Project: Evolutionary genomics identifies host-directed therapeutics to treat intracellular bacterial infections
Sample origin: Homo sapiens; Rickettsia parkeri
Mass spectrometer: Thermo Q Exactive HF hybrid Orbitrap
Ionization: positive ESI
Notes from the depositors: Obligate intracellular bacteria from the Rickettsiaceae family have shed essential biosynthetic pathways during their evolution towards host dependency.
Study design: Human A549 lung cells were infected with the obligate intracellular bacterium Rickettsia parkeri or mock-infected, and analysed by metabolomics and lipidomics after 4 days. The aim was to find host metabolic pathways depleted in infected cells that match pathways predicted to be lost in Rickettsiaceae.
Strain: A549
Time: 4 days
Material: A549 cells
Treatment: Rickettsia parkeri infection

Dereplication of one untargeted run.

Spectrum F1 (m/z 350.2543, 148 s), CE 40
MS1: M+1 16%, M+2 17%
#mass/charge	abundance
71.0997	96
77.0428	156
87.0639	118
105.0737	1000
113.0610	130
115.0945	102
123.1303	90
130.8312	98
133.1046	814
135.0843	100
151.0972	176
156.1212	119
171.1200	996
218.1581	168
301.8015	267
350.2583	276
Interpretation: Unassigned.

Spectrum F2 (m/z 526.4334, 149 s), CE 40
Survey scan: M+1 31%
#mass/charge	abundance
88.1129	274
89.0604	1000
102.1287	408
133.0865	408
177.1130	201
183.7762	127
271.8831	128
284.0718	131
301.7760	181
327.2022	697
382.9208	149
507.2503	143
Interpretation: Composition C27H60NO8+; not identified further. Likely class: Organooxygen compounds. Confidence 0.94.

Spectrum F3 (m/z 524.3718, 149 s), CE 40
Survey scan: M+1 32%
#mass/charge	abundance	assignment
67.0991	130
85.8823	134
86.0973	610	C5H12N+
89.0611	143
104.1075	992	C5H14NO+
113.0605	170	C6H9O2+
125.0006	300	C2H6O4P+
184.0741	1000	C5H15NO4P+
254.8406	139
301.7951	296
384.3208	135
403.1010	151
524.3713	365	C26H55NO7P+ (precursor)
Interpretation: Level 3: LPC 18:0 | C26H54NO7P | [M+H]+. The spectrum gives chain length, not branching or attachment site.

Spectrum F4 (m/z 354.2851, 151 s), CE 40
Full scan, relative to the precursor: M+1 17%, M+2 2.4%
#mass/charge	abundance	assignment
55.0551	74	C4H7+
57.0708	125	C4H9+
59.0501	406	C3H7O+
67.0551	26
69.0709	55	C5H9+
71.0866	41	C5H11+
81.0708	48	C6H9+
83.0863	56	C6H11+
87.0449	134	C4H7O2+
89.0605	32
95.0866	34
97.1021	42	C7H13+
101.0969	27
103.0760	1000	C5H11O2+
109.1020	14
111.1173	19
119.0708	28
163.1334	30
175.1331	40
301.8043	14
309.3180	14
319.3011	25
337.3094	22
Interpretation: Likely formula C17H36O6 ([M+NH4]+, ion C17H40NO6+). Likely class: Organooxygen compounds. Confidence 0.94.
Ranked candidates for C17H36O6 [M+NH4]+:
  CCCCOCCOCCOCOCCOCCOCCCC 0.38
  other 0.62

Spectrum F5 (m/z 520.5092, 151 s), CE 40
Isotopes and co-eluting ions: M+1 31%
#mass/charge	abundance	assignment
55.0554	365	C4H7+
57.0709	149	C4H9+
60.0458	98
67.0553	366	C5H7+
69.0710	314	C5H9+
79.0551	264	C6H7+
81.0710	185	C6H9+
82.0659	182	C5H8N+
83.0871	134
89.0606	126
93.0707	225	C7H9+
95.0864	157	C7H11+
98.9352	99
264.2692	1000
280.2646	349	C18H34NO+
282.2813	150	C18H36NO+
301.8022	196
502.4987	643
520.5090	953	C34H66NO2+ (precursor)
Interpretation: Fragments are those of a ceramide. Mass fits Cer 18:1;O2/16:0, C34H67NO3, as [M+H-H2O]+. Double-bond positions are not determined.

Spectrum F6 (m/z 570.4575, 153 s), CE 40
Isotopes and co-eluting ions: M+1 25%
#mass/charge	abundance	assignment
51.9463	223
80.8867	244
89.0604	1000	C4H9O2+
133.0869	583	C6H13O3+
271.1562	213	C14H23O5+
371.2292	454	C16H35O9+
Interpretation: Likely formula C29H60O9 ([M+NH4]+, ion C29H64NO9+). Likely class: Organooxygen compounds. Confidence 0.91.
Ranked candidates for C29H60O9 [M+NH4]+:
  CCCCCCCCCCCC(C)OCCOCCOCCOCCOCCOCCOCCOCCO 0.26
  CCCCCCCCCCCCCOCCOCCOCCOCCOCCOCCOCCOCCO 0.14
  CCCCCCCCCCC(CC)OCCOCCOCCOCCOCCOCCOCCOCCO (in silico) 0.04
  CCCCCCC(CCCCCC)OCCOCCOCCOCCOCCOCCOCCOCCO (in silico) 0.03
  other 0.53

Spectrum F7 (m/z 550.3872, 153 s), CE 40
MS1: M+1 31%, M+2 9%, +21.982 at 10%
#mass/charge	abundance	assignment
60.0817	141	C3H10N+
71.0737	39
86.0972	509	C5H12N+
98.9850	39
104.1077	891	C5H14NO+
125.0001	308	C2H6O4P+
184.0737	1000	C5H15NO4P+
301.7749	67
301.8142	74
350.0328	37
510.5916	38
532.3793	86	C28H55NO6P+ (loss of H2O)
550.3890	303	C28H57NO7P+ (precursor)
Interpretation: Fragments are those of a lysophosphatidylcholine. Mass fits LPC 20:1, C28H56NO7P, as [M+H]+.

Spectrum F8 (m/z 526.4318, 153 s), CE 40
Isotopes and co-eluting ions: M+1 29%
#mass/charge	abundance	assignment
88.1129	247
89.0608	1000
133.0866	817
177.1136	316
294.9896	246
297.1649	241
301.7988	741
327.2024	958	C14H31O8+
406.2216	210
Interpretation: Composition C27H60NO8+; not identified further. Likely class: Organooxygen compounds. Confidence 0.94.

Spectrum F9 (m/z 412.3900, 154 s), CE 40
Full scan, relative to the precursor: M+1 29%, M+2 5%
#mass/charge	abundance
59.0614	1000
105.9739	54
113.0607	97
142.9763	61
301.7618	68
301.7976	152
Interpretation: Unassigned.

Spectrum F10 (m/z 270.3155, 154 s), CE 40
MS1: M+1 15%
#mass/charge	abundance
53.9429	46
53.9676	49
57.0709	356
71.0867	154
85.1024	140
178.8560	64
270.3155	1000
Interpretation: Unassigned.

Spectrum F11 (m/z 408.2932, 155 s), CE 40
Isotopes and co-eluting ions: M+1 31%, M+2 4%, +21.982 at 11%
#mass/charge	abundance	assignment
55.0552	83	C4H7+
57.0710	46	C4H9+
58.9960	64	C2H3S+
67.0550	150	C5H7+
69.0708	243	C5H9+
76.0224	99	C2H6NS+
79.0551	110	C6H7+
81.0707	1000	C6H9+
83.0865	60	C6H11+
86.9908	48	C3H3OS+
89.0607	34
91.0552	40
93.0706	211	C7H9+
95.0862	389	C7H11+
105.0705	51	C8H9+
107.0862	178	C8H11+
109.1018	204	C8H13+
119.0166	90	C4H7O2S+
119.0864	42	C9H11+
121.1018	235	C9H13+
123.1172	124	C9H15+
133.1017	33
135.1173	108	C10H15+
136.0429	487	C4H10NO2S+
137.1324	80	C10H17+
149.1330	169	C11H17+
163.1487	54	C12H19+
195.1232	56
Interpretation: Likely formula C24H41NO2S ([M+H]+, ion C24H42NO2S+). Likely class: Prenol lipids. Confidence 0.97.
Ranked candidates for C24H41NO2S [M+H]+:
  COC(=O)C(N)CSCC=C(C)CCC=C(C)CCC=C(C)CCC=C(C)C 0.37
  COC(=O)C(CS)NCC=C(C)CCC=C(C)CCC=C(C)CCC=C(C)C 0.04
  COC(=O)C(N)CSC(C=C(C)CCC=C(C)C)CC=C(C)CCC=C(C)C 0.03
  other 0.56

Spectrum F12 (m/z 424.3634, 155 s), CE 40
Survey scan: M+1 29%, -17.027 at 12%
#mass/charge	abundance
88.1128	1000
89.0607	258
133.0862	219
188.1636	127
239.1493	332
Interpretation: Composition C22H50NO6+; not identified further. Likely class: Organooxygen compounds. Confidence 0.99.

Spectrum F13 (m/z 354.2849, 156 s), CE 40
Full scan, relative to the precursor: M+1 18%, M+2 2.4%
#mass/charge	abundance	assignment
55.0552	32
57.0708	73	C4H9+
59.0501	346	C3H7O+
67.0552	12
69.0706	16
71.0865	12
83.0864	25
87.0448	122	C4H7O2+
89.0605	32
101.0967	20
103.0760	1000	C5H11O2+
107.0709	13
119.0708	38
163.1330	30
175.1335	33
301.8128	16
319.2979	13
Interpretation: Likely formula C17H36O6 ([M+NH4]+, ion C17H40NO6+). Likely class: Organooxygen compounds. Confidence 0.95.
Ranked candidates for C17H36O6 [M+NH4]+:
  CCCCOCCOCCOCOCCOCCOCCCC 0.38
  other 0.62

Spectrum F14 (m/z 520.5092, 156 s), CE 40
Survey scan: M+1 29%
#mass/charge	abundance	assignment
55.0556	326
57.0350	81
57.0712	165	C4H9+
67.0556	371	C5H7+
69.0711	230	C5H9+
79.0557	271	C6H7+
81.0711	141	C6H9+
82.0662	175	C5H8N+
83.0868	180	C6H11+
89.0611	120
93.0712	182	C7H9+
95.0864	108	C7H11+
109.1022	124	C8H13+
121.1021	156	C9H13+
209.1832	96
252.2697	124	C17H34N+
264.2690	800
280.2649	396	C18H34NO+
282.2811	168	C18H36NO+
299.0080	95
301.7735	176
301.8120	232
315.9505	117
324.8440	91
399.8296	93
488.0444	108
502.4992	617
520.5089	1000	C34H66NO2+ (precursor)
Interpretation: ceramide; Cer 18:1;O2/16:0; C34H67NO3; [M+H-H2O]+.

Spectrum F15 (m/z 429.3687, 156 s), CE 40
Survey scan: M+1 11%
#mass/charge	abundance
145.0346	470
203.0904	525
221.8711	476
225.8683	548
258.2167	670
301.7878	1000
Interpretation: No confident match or formula.

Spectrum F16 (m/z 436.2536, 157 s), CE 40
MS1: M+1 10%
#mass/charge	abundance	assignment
61.9786	37
69.0345	125	C4H5O+
113.0602	1000	C6H9O2+
115.0419	36
251.0473	113
301.7976	48
Interpretation: Likely formula C20H34O9 ([M+NH4]+, ion C20H38NO9+). Likely class: Carboxylic acids and derivatives. Confidence 0.97.
Ranked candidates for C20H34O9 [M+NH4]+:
  C=C(C)C(=O)OCCOCCOCCOCCOCCOCCOC(=O)C(=C)C 0.56
  other 0.44

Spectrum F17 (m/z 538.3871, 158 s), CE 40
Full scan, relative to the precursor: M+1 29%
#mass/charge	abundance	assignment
60.0817	131	C3H10N+
86.0972	501	C5H12N+
104.1078	1000	C5H14NO+
125.0002	394	C2H6O4P+
135.8380	109
162.1919	103
184.0563	188
184.0735	976	C9H12O4+•
301.8032	161
327.3000	118
392.4622	140
538.3848	464	C27H57NO7P+ (precursor)
Interpretation: Fragments are those of a lysophosphatidylcholine. Mass fits LPC 19:0, C27H56NO7P, as [M+H]+.

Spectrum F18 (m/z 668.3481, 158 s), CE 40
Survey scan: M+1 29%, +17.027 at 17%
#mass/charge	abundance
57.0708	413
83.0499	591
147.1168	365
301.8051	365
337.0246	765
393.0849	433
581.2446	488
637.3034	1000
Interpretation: Unassigned.

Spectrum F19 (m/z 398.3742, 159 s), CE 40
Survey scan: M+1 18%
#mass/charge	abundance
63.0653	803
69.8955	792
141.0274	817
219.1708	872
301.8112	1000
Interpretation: Unknown.

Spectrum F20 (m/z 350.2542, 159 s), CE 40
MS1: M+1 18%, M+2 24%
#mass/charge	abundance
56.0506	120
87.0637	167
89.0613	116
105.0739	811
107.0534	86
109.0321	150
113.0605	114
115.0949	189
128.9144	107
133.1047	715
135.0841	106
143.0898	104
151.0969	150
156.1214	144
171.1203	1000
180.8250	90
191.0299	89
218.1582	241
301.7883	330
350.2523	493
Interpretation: Not annotated.

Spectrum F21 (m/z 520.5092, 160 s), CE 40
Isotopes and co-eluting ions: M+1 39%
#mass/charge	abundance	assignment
55.0553	352	C4H7+
57.0709	140	C4H9+
67.0552	309	C5H7+
69.0709	250	C5H9+
71.0866	93	C5H11+
79.0552	268	C6H7+
81.0706	210	C6H9+
82.0659	163	C5H8N+
83.0864	171	C6H11+
89.0607	145
93.0707	205	C7H9+
95.0866	214	C7H11+
97.1023	107	C7H13+
121.1016	132	C9H13+
133.0868	93
135.1161	109
174.0771	88
184.0753	115
264.2693	1000	C18H34N+
278.9105	82
280.2634	401
301.8134	205
394.1837	96
502.5000	712	C34H64NO+ (loss of H2O)
520.5099	906	C34H66NO2+ (precursor)
Interpretation: ceramide; Cer 18:1;O2/16:0; C34H67NO3; [M+H-H2O]+.

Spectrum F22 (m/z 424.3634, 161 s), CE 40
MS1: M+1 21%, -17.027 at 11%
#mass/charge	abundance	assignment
50.9632	184
88.1130	1000
89.0606	561
127.0954	170
133.0865	222
170.1348	155
239.1497	367	C10H23O6+
Interpretation: Composition C22H50NO6+; not identified further. Likely class: Organooxygen compounds. Confidence 0.99.
